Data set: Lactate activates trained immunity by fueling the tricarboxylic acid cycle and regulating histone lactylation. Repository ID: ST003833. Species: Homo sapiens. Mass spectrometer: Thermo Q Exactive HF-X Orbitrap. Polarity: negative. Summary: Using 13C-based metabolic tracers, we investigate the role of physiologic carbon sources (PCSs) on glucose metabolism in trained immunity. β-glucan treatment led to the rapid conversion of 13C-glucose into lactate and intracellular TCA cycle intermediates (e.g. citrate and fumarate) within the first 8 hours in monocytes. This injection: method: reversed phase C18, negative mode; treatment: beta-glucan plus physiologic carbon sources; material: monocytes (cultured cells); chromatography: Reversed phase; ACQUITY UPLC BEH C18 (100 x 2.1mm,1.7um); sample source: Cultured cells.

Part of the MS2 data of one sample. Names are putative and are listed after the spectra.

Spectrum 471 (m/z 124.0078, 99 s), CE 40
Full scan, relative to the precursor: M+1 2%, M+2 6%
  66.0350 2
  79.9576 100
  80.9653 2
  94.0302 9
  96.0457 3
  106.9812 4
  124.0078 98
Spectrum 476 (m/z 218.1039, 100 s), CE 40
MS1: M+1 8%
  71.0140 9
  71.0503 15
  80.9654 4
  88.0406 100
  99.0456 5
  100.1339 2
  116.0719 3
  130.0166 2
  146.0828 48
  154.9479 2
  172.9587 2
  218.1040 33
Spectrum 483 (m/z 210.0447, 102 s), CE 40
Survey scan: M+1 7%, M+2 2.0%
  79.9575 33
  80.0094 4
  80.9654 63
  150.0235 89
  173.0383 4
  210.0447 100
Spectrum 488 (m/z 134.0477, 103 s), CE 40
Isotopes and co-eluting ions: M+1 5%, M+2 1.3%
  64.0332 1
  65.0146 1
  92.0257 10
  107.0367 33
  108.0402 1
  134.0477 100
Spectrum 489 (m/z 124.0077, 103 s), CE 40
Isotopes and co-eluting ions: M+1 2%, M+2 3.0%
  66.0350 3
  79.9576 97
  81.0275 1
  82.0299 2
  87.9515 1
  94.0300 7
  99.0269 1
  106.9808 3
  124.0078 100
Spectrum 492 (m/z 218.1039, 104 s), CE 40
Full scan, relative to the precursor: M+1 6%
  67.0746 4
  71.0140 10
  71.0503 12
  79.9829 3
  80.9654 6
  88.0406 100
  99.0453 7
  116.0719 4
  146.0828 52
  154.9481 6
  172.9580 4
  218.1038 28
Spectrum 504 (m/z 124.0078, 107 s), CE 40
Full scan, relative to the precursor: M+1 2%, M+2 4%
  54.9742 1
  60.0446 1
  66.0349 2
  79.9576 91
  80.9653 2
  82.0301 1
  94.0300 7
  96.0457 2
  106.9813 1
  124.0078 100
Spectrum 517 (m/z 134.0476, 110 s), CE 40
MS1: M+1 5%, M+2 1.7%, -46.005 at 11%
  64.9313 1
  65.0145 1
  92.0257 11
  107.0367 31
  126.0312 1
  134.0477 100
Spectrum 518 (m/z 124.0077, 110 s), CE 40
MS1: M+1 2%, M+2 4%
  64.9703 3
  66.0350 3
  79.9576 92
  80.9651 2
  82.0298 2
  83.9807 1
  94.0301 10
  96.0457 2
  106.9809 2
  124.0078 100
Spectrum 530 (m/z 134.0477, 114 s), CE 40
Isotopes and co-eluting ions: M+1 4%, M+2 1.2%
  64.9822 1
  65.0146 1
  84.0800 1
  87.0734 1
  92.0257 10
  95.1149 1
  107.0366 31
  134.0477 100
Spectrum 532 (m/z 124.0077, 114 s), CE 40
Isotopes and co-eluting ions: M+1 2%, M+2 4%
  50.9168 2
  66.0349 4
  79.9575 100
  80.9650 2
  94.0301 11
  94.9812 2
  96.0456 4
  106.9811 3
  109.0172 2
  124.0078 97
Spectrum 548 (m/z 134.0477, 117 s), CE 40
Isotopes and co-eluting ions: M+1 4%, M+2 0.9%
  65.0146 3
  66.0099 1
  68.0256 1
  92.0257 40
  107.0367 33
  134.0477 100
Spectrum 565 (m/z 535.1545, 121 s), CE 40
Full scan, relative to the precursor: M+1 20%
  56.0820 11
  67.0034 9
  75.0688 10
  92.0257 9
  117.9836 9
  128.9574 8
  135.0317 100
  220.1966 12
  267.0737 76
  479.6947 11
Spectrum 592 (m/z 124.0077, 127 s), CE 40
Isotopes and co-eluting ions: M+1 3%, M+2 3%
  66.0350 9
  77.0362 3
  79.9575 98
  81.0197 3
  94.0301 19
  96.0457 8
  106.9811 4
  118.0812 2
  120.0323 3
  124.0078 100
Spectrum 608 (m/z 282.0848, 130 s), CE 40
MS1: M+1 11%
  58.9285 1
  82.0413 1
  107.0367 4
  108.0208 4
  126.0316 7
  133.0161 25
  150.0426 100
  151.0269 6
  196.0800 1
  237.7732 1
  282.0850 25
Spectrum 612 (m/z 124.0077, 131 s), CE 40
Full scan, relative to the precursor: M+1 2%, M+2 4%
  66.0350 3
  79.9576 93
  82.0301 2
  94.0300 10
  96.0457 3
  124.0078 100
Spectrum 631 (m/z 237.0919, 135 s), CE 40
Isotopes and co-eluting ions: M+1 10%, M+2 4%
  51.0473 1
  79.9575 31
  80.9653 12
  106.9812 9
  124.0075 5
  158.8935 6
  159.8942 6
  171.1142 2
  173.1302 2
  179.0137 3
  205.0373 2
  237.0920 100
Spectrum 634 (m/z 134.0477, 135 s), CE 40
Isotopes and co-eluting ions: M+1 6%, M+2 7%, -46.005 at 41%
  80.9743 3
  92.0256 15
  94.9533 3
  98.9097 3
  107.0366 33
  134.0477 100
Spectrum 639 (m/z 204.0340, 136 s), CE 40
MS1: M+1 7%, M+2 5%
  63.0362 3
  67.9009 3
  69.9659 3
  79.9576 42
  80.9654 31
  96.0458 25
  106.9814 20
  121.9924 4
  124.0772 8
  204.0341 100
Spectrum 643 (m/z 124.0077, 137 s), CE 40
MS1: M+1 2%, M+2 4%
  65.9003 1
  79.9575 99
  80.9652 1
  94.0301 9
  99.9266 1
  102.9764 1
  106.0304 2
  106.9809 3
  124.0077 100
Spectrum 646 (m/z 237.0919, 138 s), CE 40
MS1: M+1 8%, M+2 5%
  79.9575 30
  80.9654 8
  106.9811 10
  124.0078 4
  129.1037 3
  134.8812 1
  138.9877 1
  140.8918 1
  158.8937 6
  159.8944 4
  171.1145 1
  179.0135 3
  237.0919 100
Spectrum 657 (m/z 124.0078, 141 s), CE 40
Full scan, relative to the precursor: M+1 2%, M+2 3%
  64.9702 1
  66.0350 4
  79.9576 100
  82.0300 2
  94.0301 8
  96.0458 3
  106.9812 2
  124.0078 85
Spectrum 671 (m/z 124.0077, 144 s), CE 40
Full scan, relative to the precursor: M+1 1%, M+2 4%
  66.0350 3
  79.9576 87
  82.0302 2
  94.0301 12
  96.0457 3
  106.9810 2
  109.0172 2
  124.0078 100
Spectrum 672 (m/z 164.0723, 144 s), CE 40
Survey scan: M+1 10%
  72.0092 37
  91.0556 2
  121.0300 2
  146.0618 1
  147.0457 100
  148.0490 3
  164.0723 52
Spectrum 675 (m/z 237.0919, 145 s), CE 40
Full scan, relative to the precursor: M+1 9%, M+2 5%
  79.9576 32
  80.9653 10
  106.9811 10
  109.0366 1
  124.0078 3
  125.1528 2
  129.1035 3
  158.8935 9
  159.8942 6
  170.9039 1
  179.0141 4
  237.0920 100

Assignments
471 (124.0078): Best structure, with high confidence: Taurine, NCCS(=O)(=O)O (C2H7NO3S, [M-H]-).
Assigned peaks: 106.9812 C2H3O3S- loss of NH3; 124.0078 C2H6NO3S- (precursor)
Candidates for C2H7NO3S [M-H]-, with the chance of each: Taurine, NCCS(=O)(=O)O, p=0.95; something else, p=0.05
476 (218.1039): C9H17NO5, seen as [M-H]-. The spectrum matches pantothenic acid, CC(C)(CO)C(O)C(=O)NCCC(=O)O (MSI level 2).
Assigned peaks: 71.0140 C3H3O2-; 71.0503 C4H7O- (*C(C)(C)CO); 88.0406 C3H6NO2-; 99.0456 C5H7O2-; 116.0719 C5H10NO2-; 146.0828 C6H12NO3- (*NC(=O)C(O)C(C)(C)CO); 218.1040 C9H16NO5- (precursor)
483 (210.0447): Composition C6H12NO5S-; not identified further. Likely class: Carboxylic acids and derivatives.
Assigned peaks: 80.9654 HO3S-; 150.0235 C4H8NO3S- loss of C2H4O2; 210.0447 C6H12NO5S- (precursor)
488 (134.0477): Best formula C5H5N5 as [M-H]-; not identified further.
Assigned peaks: 92.0257 C4H2N3- loss of CH2N2; 107.0367 C4H3N4- loss of HCN; 134.0477 C5H4N5- (precursor)
489 (124.0077): Best structure, with high confidence: Taurine, NCCS(=O)(=O)O (C2H7NO3S, [M-H]-). Confidence 0.95.
Candidates for C2H7NO3S [M-H]-, with the chance of each: Taurine, NCCS(=O)(=O)O, p=0.95; something else, p=0.05
492 (218.1039): Neutral formula C9H17NO5 ([M-H]-); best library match pantothenic acid, SMILES CC(C)(CO)C(O)C(=O)NCCC(=O)O.
Assigned peaks: 71.0140 C3H3O2-; 71.0503 C4H7O- (*C(C)(C)CO); 88.0406 C3H6NO2-; 99.0453 C5H7O2-; 116.0719 C5H10NO2-; 146.0828 C6H12NO3- (*NC(=O)C(O)C(C)(C)CO); 218.1038 C9H16NO5- (precursor)
504 (124.0078): Best structure, with high confidence: Taurine, NCCS(=O)(=O)O (C2H7NO3S, [M-H]-). Confidence 0.95.
Candidates for C2H7NO3S [M-H]-, with the chance of each: Taurine, NCCS(=O)(=O)O, p=0.95; something else, p=0.05
517 (134.0476): Level 4: C5H4N5-.
Assigned peaks: 92.0257 C4H2N3- loss of CH2N2; 107.0367 C4H3N4- loss of HCN; 134.0477 C5H4N5- (precursor)
518 (124.0077): Best structure, with high confidence: Taurine, NCCS(=O)(=O)O (C2H7NO3S, [M-H]-).
Candidates for C2H7NO3S [M-H]-, with the chance of each: Taurine, NCCS(=O)(=O)O, p=0.95; something else, p=0.05
530 (134.0477): Best formula C5H5N5 as [M-H]-; not identified further.
Assigned peaks: 92.0257 C4H2N3- loss of CH2N2; 107.0366 C4H3N4- loss of HCN; 134.0477 C5H4N5- (precursor)
532 (124.0077): Taurine, NCCS(=O)(=O)O or a close isomer (C2H7NO3S, [M-H]-).
Candidates for C2H7NO3S [M-H]-, with the chance of each: Taurine, NCCS(=O)(=O)O, p=0.48; something else, p=0.52
548 (134.0477): Formula only (level 4): C5H5N5, [M-H]-.
Assigned peaks: 65.0146 C3HN2- loss of C2H3N3; 92.0257 C4H2N3- loss of CH2N2; 107.0367 C4H3N4- loss of HCN; 134.0477 C5H4N5- (precursor)
565 (535.1545): Composition C20H23N8O10-; not identified further.
Assigned peaks: 67.0034 H3O4-; 92.0257 C4H2N3-; 135.0317 C5H3N4O-
592 (124.0077): Best structure, with high confidence: Taurine, NCCS(=O)(=O)O (C2H7NO3S, [M-H]-).
Candidates for C2H7NO3S [M-H]-, with the chance of each: Taurine, NCCS(=O)(=O)O, p=0.96; something else, p=0.04
608 (282.0848): Level 2: Guanosine | C10H13N5O5 | [M-H]- | Nc1nc2c(ncn2C2OC(CO)C(O)C2O)c(=O)[nH]1.
Assigned peaks: 82.0413 C3H4N3-; 107.0367 C4H3N4-; 108.0208 C4H2N3O-; 126.0316 C4H4N3O2-; 150.0426 C5H4N5O- (*n1cnc2c(=O)[nH]c(N)nc21); 282.0850 C10H12N5O5- (precursor)
612 (124.0077): Best structure, with high confidence: Taurine, NCCS(=O)(=O)O (C2H7NO3S, [M-H]-). Likely class: Organic sulfonic acids and derivatives.
Candidates for C2H7NO3S [M-H]-, with the chance of each: Taurine, NCCS(=O)(=O)O, p=0.95; something else, p=0.05
631 (237.0919): C8H17N2O4S-; most likely C8H18N2O4S as [M-H]-. No structure assigned. Confidence 0.99.
Assigned peaks: 80.9653 HO3S-; 106.9812 C2H3O3S-; 124.0075 C2H6NO3S-; 171.1142 C8H15N2O2- loss of H2O2S; 173.1302 C8H17N2O2- loss of O2S; 179.0137 C4H7N2O4S- loss of C4H10; 237.0920 C8H17N2O4S- (precursor)
634 (134.0477): Composition C5H4N5-; not identified further. Confidence 1.00.
Assigned peaks: 92.0256 C4H2N3- loss of CH2N2; 107.0366 C4H3N4- loss of HCN; 134.0477 C5H4N5- (precursor)
639 (204.0340): Composition C7H10NO4S-; not identified further. Confidence 1.00.
Assigned peaks: 80.9654 HO3S-; 96.0458 C5H6NO-; 106.9814 C2H3O3S- loss of C5H7NO; 121.9924 C2H4NO3S- loss of C5H6O; 124.0772 C7H10NO- loss of SO3; 204.0341 C7H10NO4S- (precursor)
643 (124.0077): Taurine, NCCS(=O)(=O)O or a close isomer (C2H7NO3S, [M-H]-).
Candidates for C2H7NO3S [M-H]-, with the chance of each: Taurine, NCCS(=O)(=O)O, p=0.48; something else, p=0.52
646 (237.0919): C8H17N2O4S-; most likely C8H18N2O4S as [M-H]-. No structure assigned.
Assigned peaks: 80.9654 HO3S-; 106.9811 C2H3O3S-; 124.0078 C2H6NO3S-; 129.1037 C6H13N2O-; 179.0135 C4H7N2O4S- loss of C4H10; 237.0919 C8H17N2O4S- (precursor)
657 (124.0078): Best structure, with high confidence: Taurine, NCCS(=O)(=O)O (C2H7NO3S, [M-H]-). Likely class: Organic sulfonic acids and derivatives.
Candidates for C2H7NO3S [M-H]-, with the chance of each: Taurine, NCCS(=O)(=O)O, p=0.95; something else, p=0.05
671 (124.0077): Best structure, with high confidence: Taurine, NCCS(=O)(=O)O (C2H7NO3S, [M-H]-). Likely class: Organic sulfonic acids and derivatives. Confidence 0.95.
Candidates for C2H7NO3S [M-H]-, with the chance of each: Taurine, NCCS(=O)(=O)O, p=0.95; something else, p=0.05
672 (164.0723): Best structure, with high confidence: Phenylalanine, NC(Cc1ccccc1)C(=O)O (C9H11NO2, [M-H]-).
Assigned peaks: 72.0092 C2H2NO2- loss of C7H8; 147.0457 C9H7O2- loss of NH3; 164.0723 C9H10NO2- (precursor)
Candidates for C9H11NO2 [M-H]-, with the chance of each: Phenylalanine, NC(Cc1ccccc1)C(=O)O, p=0.97; something else, p=0.03
675 (237.0919): C8H17N2O4S-; most likely C8H18N2O4S as [M-H]-. No structure assigned. Confidence 0.99.
Assigned peaks: 80.9653 HO3S-; 106.9811 C2H3O3S-; 124.0078 C2H6NO3S-; 129.1035 C6H13N2O-; 179.0141 C4H7N2O4S- loss of C4H10; 237.0920 C8H17N2O4S- (precursor)
